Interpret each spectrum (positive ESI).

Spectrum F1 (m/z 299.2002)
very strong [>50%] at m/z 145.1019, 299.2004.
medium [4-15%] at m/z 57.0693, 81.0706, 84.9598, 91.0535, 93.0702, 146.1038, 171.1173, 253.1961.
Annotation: Assigned ions: 171.1173 C13H15+, 145.1019 C11H13+, 91.0535 C7H7+. The ion is C20H27O2+. Estimated probability 0.94. RT 6.9 min.

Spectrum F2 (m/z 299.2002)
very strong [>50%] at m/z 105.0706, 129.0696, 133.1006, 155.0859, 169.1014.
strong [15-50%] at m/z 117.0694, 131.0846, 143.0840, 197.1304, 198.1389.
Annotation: Peaks explained: 169.1014 C13H13+, 155.0859 C12H11+. The ion is C20H27O2+. Estimated probability 0.99. RT 7.9 min.

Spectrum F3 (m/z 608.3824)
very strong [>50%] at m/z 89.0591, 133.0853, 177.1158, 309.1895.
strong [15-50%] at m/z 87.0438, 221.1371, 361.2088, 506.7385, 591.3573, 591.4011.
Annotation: Fragment formulas: 591.3573 C26H55O14+, 133.0853 C6H13O3+, 89.0591 C4H9O2+, 87.0438 C4H7O2+. The ion is C26H58NO14+. Estimated probability 0.91. RT 3.0 min.

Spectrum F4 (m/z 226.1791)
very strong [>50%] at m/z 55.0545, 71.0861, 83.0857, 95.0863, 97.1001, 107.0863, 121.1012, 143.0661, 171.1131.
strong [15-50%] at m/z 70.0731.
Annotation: Fragment formulas: 121.1012 C9H13+, 83.0857 C6H11+, 55.0545 C4H7+. The ion is C13H24NO2+. Estimated probability 0.99. RT 4.9 min.

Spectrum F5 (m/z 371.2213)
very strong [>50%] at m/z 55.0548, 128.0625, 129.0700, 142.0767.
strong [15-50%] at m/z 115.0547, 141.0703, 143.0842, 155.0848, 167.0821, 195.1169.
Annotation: Fragment formulas: 129.0700 C10H9+, 55.0548 C4H7+. The ion is C23H31O4+. Estimated probability 0.93. RT 8.0 min.

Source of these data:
Sample origin: Tolypocladium inflatum
Instrument: 6545 Q-TOF LC/MS
Preparation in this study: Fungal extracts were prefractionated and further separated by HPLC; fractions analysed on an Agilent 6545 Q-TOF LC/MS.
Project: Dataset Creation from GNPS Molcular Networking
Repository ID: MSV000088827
